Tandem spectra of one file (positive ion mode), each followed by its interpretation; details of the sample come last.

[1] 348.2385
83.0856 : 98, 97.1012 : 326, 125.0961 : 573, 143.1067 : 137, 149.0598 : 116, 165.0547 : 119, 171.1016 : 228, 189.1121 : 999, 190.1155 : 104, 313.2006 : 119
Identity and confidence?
Ion C17H34NO6+, likely [M+NH4]+ of C17H30O6; structure open. Estimated probability 0.95. Retention 197 s.
Fragment ions: 83.0856 = C6H11+; 97.1012 = C7H13+; 143.1067 = C8H15O2+; 149.0598 = C9H9O2+ (loss of C8H25NO4); 165.0547 = C9H9O3+ (loss of C8H25NO3); 171.1016 = C9H15O3+ (loss of C8H19NO3); 189.1121 = C9H17O4+ (loss of C8H17NO2); 313.2006 = C17H29O5+ (loss of H2O + NH3)

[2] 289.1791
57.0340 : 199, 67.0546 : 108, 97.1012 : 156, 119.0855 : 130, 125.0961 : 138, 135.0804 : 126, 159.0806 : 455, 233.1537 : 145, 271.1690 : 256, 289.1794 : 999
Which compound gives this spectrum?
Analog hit: FA 18:4;O | [M+H-H2O]+ | delta +13.9793 | +O -H2. 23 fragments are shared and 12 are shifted. Ion formula C18H25O3+. The scaffold is a hypothesis. Retention 202 s.
Fragment ions: 57.0340 = C3H5O+; 67.0546 = C5H7+; 97.1012 = C7H13+ (loss of C11H12O3); 119.0855 = C9H11+ (loss of C9H14O3); 159.0806 = C11H11O+ (loss of C7H14O2); 233.1537 = C15H21O2+ (loss of C3H4O); 271.1690 = C18H23O2+ (loss of H2O); 289.1794 = C18H25O3+ precursor

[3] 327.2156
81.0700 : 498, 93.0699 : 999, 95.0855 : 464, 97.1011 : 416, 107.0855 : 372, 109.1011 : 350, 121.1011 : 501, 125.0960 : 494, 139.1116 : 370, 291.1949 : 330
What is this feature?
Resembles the [M+H-H2O]+ spectrum of FA 18:3;O2 (m/z 293.2111); the precursor differs by +H2O2. (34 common, 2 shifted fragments) That gives C18H31O5+. Probably two hydroxyls across a double bond; the site is not known. The formula is firmer than the structure. Retention 208 s.
Fragment ions: 81.0700 = C6H9+; 93.0699 = C7H9+; 95.0855 = C7H11+; 97.1011 = C7H13+; 107.0855 = C8H11+; 109.1011 = C8H13+

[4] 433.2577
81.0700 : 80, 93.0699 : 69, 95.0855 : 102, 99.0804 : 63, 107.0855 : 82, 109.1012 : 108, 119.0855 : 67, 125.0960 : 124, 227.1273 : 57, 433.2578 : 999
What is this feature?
Tentative composition C23H38NaO6+. This ion alone may not settle the call. Estimated probability 0.73. Retention 209 s.
Fragment ions: 81.0700 = C6H9+; 93.0699 = C7H9+; 95.0855 = C7H11+; 99.0804 = C6H11O+; 107.0855 = C8H11+; 109.1012 = C8H13+; 119.0855 = C9H11+; 227.1273 = C12H19O4+; 433.2578 = C23H38NaO6+ precursor

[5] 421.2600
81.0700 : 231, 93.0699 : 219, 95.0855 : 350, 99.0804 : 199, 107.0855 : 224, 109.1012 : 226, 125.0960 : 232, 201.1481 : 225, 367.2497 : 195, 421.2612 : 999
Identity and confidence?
The ion is C24H37O6+. Estimated probability 0.96. Retention 209 s.
Fragment ions: 81.0700 = C6H9+; 93.0699 = C7H9+; 95.0855 = C7H11+; 99.0804 = C6H11O+; 107.0855 = C8H11+; 109.1012 = C8H13+; 201.1481 = C11H21O3+; 367.2497 = C21H35O5+ (loss of C3H2O); 421.2612 = C24H37O6+ precursor

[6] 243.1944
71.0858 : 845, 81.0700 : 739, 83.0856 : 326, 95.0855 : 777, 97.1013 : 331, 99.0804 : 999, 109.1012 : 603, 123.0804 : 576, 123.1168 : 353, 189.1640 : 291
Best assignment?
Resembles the [M+H]+ spectrum of 16-hydroxypalmitic acid (O=C(O)CCCCCCCCCCCCCCCO, m/z 273.2424); the precursor differs by -C2H6. 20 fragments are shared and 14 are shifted. That gives C14H26O3 ([M+H]+). The scaffold is a hypothesis. Retention 224 s.
Fragment ions: 71.0858 = C5H11+ (loss of C9H16O3); 81.0700 = C6H9+ (loss of C8H18O3); 83.0856 = C6H11+ (loss of C8H16O3); 95.0855 = C7H11+ (loss of C7H16O3); 97.1013 = C7H13+ (loss of C7H14O3); 99.0804 = C6H11O+ (loss of C8H16O2); 109.1012 = C8H13+ (loss of C6H14O3); 123.1168 = C9H15+ (loss of C5H12O3); 189.1640 = C14H21+ (loss of 3 H2O)

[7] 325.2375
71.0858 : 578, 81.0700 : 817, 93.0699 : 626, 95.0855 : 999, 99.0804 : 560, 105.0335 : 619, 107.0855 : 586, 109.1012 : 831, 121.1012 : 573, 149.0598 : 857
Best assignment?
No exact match. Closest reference: FA 18:2 ([M+H]+ 281.2475), shifted by +43.9898 (+CO2). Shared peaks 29, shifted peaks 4. Formula C19H32O4, [M+H]+. The link is tentative. Retention 227 s.
Fragment ions: 71.0858 = C5H11+; 81.0700 = C6H9+; 93.0699 = C7H9+; 95.0855 = C7H11+; 99.0804 = C6H11O+; 107.0855 = C8H11+; 109.1012 = C8H13+; 149.0598 = C9H9O2+ (loss of C10H24O2)

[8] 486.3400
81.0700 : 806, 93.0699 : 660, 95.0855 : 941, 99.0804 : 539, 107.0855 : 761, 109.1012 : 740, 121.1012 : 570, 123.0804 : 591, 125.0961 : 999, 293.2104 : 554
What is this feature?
Formula C26H44O7 ([M+NH4]+), rings plus double bonds: 5. No structure assigned. Retention 231 s.
Fragment ions: 81.0700 = C6H9+; 93.0699 = C7H9+; 95.0855 = C7H11+; 99.0804 = C6H11O+; 107.0855 = C8H11+; 109.1012 = C8H13+; 293.2104 = C18H29O3+ (loss of C8H19NO4)

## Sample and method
Source: Homo sapiens
Acquired on: Q Exactive
Sample: time: day 6; material: oral cavity swab; extract: ethanol-water (9:1); method: C18 reverse phase, positive ESI, Q Exactive
